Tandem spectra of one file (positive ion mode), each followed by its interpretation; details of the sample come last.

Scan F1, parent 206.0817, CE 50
55.054 <15> = C4H7+ (C7H5NO3 lost)
57.070 <16>
58.065 <18> = C3H8N+ (C8H4O3 lost)
67.055 <16> = C5H7+ (C6H5NO3 lost)
76.076 <70>
80.050 <18> = C5H6N+ (C6H6O3 lost)
91.055 <16> = C7H7+ (C4H5NO3 lost)
102.055 <19> = C4H8NO2+ (C7H4O lost)
118.065 <25> = C8H8N+ (C3H4O3 lost)
120.081 <55> = C8H10N+ (C3H2O3 lost)
132.081 <63> = C9H10N+ (C2H2O3 lost)
136.076 <21> = C8H10NO+ (C3H2O2 lost)
146.024 <81>
146.061 <28> = C9H8NO+ (C2H4O2 lost)
146.098 <16>
150.092 <26> = C9H12NO+ (C2O2 lost)
150.112 <35>
160.077 <78> = C10H10NO+ (CH2O2 lost)
160.084 <16>
162.092 <100> = C10H12NO+ (CO2 lost)
163.022 <29>
164.030 <25>
164.071 <24> = C9H10NO2+ (C2H2O lost)
164.108 <16>
178.087 <31> = C10H12NO2+ (CO lost)
178.123 <16>
188.071 <18> = C11H10NO2+ (H2O lost)
206.082 <48> = C11H12NO3+ (precursor)
Annotation: The ion is C11H12NO3+. Confidence 1.00.

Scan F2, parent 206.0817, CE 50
57.034 <35> = C3H5O+ (C8H7NO2 lost)
58.065 <30> = C3H8N+ (C8H4O3 lost)
72.045 <20> = C3H6NO+ (C8H6O2 lost)
76.076 <49>
78.038 <14>
85.065 <15> = C5H9O+ (C6H3NO2 lost)
86.061 <22> = C4H8NO+ (C7H4O2 lost)
91.055 <21> = C7H7+ (C4H5NO3 lost)
118.066 <19> = C8H8N+ (C3H4O3 lost)
120.081 <45> = C8H10N+ (C3H2O3 lost)
121.065 <22> = C8H9O+ (C3H3NO2 lost)
122.061 <16> = C7H8NO+ (C4H4O2 lost)
128.071 <17>
129.075 <14>
132.081 <47> = C9H10N+ (C2H2O3 lost)
135.100 <14>
146.024 <45>
146.061 <18> = C9H8NO+ (C2H4O2 lost)
146.105 <15>
149.108 <27>
150.112 <38>
160.077 <60> = C10H10NO+ (CH2O2 lost)
162.092 <100> = C10H12NO+ (CO2 lost)
164.029 <15>
178.087 <21> = C10H12NO2+ (CO lost)
178.124 <15>
188.071 <22> = C11H10NO2+ (H2O lost)
206.082 <60> = C11H12NO3+ (precursor)
Annotation: The ion is C11H12NO3+. Confidence 1.00.

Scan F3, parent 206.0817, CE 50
57.034 <82> = C3H5O+ (C8H7NO2 lost)
58.037 <39>
58.065 <32> = C3H8N+ (C8H4O3 lost)
72.045 <59> = C3H6NO+ (C8H6O2 lost)
73.048 <36>
76.076 <52>
78.037 <47>
86.060 <32> = C4H8NO+ (C7H4O2 lost)
87.064 <22>
102.038 <22>
102.055 <21> = C4H8NO2+ (C7H4O lost)
118.041 <22>
120.048 <21>
120.081 <43> = C8H10N+ (C3H2O3 lost)
128.071 <36>
129.074 <56>
132.081 <42> = C9H10N+ (C2H2O3 lost)
133.052 <30>
146.024 <21>
146.061 <26> = C9H8NO+ (C2H4O2 lost)
149.108 <29>
150.079 <24>
150.111 <45>
160.077 <42> = C10H10NO+ (CH2O2 lost)
160.113 <21>
162.092 <100> = C10H12NO+ (CO2 lost)
178.087 <24> = C10H12NO2+ (CO lost)
206.082 <43> = C11H12NO3+ (precursor)
Annotation: Tentative composition C11H12NO3+. Confidence 0.80.

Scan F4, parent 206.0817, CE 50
57.034 <82> = C3H5O+ (C8H7NO2 lost)
58.037 <43>
58.065 <21> = C3H8N+ (C8H4O3 lost)
61.011 <21>
72.045 <63> = C3H6NO+ (C8H6O2 lost)
73.048 <29>
76.076 <56>
78.037 <52>
86.060 <41> = C4H8NO+ (C7H4O2 lost)
93.070 <21> = C7H9+ (C4H3NO3 lost)
103.041 <22>
118.041 <26>
120.081 <45> = C8H10N+ (C3H2O3 lost)
128.071 <30>
129.074 <65>
132.081 <27> = C9H10N+ (C2H2O3 lost)
146.061 <24> = C9H8NO+ (C2H4O2 lost)
149.075 <23>
150.078 <29>
150.092 <27> = C9H12NO+ (C2O2 lost)
160.076 <27> = C10H10NO+ (CH2O2 lost)
162.092 <88> = C10H12NO+ (CO2 lost)
162.128 <31>
171.069 <100> = C11H9NO+•
171.088 <31>
178.050 <21> = C9H8NO3+ (C2H4 lost)
188.072 <23> = C11H10NO2+ (H2O lost)
206.083 <41> = C11H12NO3+ (precursor)
Annotation: Tentative composition C11H12NO3+. Confidence 0.80.

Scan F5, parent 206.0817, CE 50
57.034 <47> = C3H5O+ (C8H7NO2 lost)
58.037 <22>
72.045 <44> = C3H6NO+ (C8H6O2 lost)
76.076 <43>
78.038 <24>
93.070 <19> = C7H9+ (C4H3NO3 lost)
103.041 <19>
118.041 <17>
120.081 <38> = C8H10N+ (C3H2O3 lost)
121.065 <24> = C8H9O+ (C3H3NO2 lost)
123.068 <17> = C7H9NO+•
129.074 <41>
132.081 <17> = C9H10N+ (C2H2O3 lost)
136.076 <18> = C8H10NO+ (C3H2O2 lost)
146.061 <19> = C9H8NO+ (C2H4O2 lost)
147.064 <18>
150.078 <19>
150.092 <25> = C9H12NO+ (C2O2 lost)
160.076 <25> = C10H10NO+ (CH2O2 lost)
160.113 <18>
162.092 <87> = C10H12NO+ (CO2 lost)
162.129 <46>
164.030 <19>
171.069 <100> = C11H9NO+•
171.088 <29>
178.087 <21> = C10H12NO2+ (CO lost)
188.072 <18> = C11H10NO2+ (H2O lost)
206.083 <38> = C11H12NO3+ (precursor)
Annotation: The ion is C11H12NO3+. Confidence 1.00.

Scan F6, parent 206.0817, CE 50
57.034 <32> = C3H5O+ (C8H7NO2 lost)
72.045 <31> = C3H6NO+ (C8H6O2 lost)
76.076 <63>
78.038 <18>
86.060 <18> = C4H8NO+ (C7H4O2 lost)
93.070 <21> = C7H9+ (C4H3NO3 lost)
105.070 <22> = C8H9+ (C3H3NO3 lost)
118.065 <18> = C8H8N+ (C3H4O3 lost)
120.081 <30> = C8H10N+ (C3H2O3 lost)
121.065 <28> = C8H9O+ (C3H3NO2 lost)
123.068 <21> = C7H9NO+•
129.075 <19>
132.081 <29> = C9H10N+ (C2H2O3 lost)
136.076 <22> = C8H10NO+ (C3H2O2 lost)
146.061 <28> = C9H8NO+ (C2H4O2 lost)
150.092 <26> = C9H12NO+ (C2O2 lost)
160.077 <19> = C10H10NO+ (CH2O2 lost)
162.092 <100> = C10H12NO+ (CO2 lost)
162.128 <66>
163.022 <26>
163.100 <17>
164.030 <19>
171.068 <72> = C11H9NO+•
171.088 <42>
178.087 <28> = C10H12NO2+ (CO lost)
178.123 <24>
188.071 <21> = C11H10NO2+ (H2O lost)
206.082 <53> = C11H12NO3+ (precursor)
Annotation: The ion is C11H12NO3+. Confidence 1.00.

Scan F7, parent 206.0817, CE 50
55.054 <21> = C4H7+ (C7H5NO3 lost)
57.034 <16> = C3H5O+ (C8H7NO2 lost)
58.065 <29> = C3H8N+ (C8H4O3 lost)
67.055 <17> = C5H7+ (C6H5NO3 lost)
76.076 <59>
93.070 <17> = C7H9+ (C4H3NO3 lost)
95.050 <19> = C6H7O+ (C5H5NO2 lost)
102.056 <19> = C4H8NO2+ (C7H4O lost)
118.066 <26> = C8H8N+ (C3H4O3 lost)
120.081 <38> = C8H10N+ (C3H2O3 lost)
121.065 <24> = C8H9O+ (C3H3NO2 lost)
123.069 <19> = C7H9NO+•
128.071 <16>
129.075 <20>
132.081 <28> = C9H10N+ (C2H2O3 lost)
134.097 <32> = C9H12N+ (C2O3 lost)
146.061 <29> = C9H8NO+ (C2H4O2 lost)
146.105 <18>
150.092 <22> = C9H12NO+ (C2O2 lost)
160.076 <31> = C10H10NO+ (CH2O2 lost)
162.092 <100> = C10H12NO+ (CO2 lost)
162.128 <41>
164.030 <16>
164.108 <19>
171.069 <53> = C11H9NO+•
178.087 <19> = C10H12NO2+ (CO lost)
188.072 <33> = C11H10NO2+ (H2O lost)
206.082 <57> = C11H12NO3+ (precursor)
Annotation: The ion is C11H12NO3+. Confidence 1.00.

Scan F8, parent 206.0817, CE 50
58.065 <41> = C3H8N+ (C8H4O3 lost)
72.045 <19> = C3H6NO+ (C8H6O2 lost)
76.076 <68>
91.055 <19> = C7H7+ (C4H5NO3 lost)
105.070 <33> = C8H9+ (C3H3NO3 lost)
108.081 <23> = C7H10N+ (C4H2O3 lost)
118.066 <23> = C8H8N+ (C3H4O3 lost)
120.081 <36> = C8H10N+ (C3H2O3 lost)
121.065 <26> = C8H9O+ (C3H3NO2 lost)
130.066 <24> = C9H8N+ (C2H4O3 lost)
132.081 <55> = C9H10N+ (C2H2O3 lost)
134.097 <56> = C9H12N+ (C2O3 lost)
146.060 <30> = C9H8NO+ (C2H4O2 lost)
147.064 <22>
150.056 <19> = C8H8NO2+ (C3H4O lost)
150.092 <26> = C9H12NO+ (C2O2 lost)
160.076 <56> = C10H10NO+ (CH2O2 lost)
160.084 <18>
162.092 <100> = C10H12NO+ (CO2 lost)
162.128 <45>
164.030 <20>
170.061 <18> = C11H8NO+ (2 H2O lost)
171.069 <49> = C11H9NO+•
178.087 <27> = C10H12NO2+ (CO lost)
178.123 <22>
188.071 <20> = C11H10NO2+ (H2O lost)
188.108 <25>
206.082 <71> = C11H12NO3+ (precursor)
Annotation: The ion is C11H12NO3+. Confidence 0.99.

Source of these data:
Instrument: Thermo Orbitrap Exploris 480
Study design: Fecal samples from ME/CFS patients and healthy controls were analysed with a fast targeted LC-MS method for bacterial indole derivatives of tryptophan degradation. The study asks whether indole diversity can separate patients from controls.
Clinical group: ME/CFS patient
Material: feces
Extract: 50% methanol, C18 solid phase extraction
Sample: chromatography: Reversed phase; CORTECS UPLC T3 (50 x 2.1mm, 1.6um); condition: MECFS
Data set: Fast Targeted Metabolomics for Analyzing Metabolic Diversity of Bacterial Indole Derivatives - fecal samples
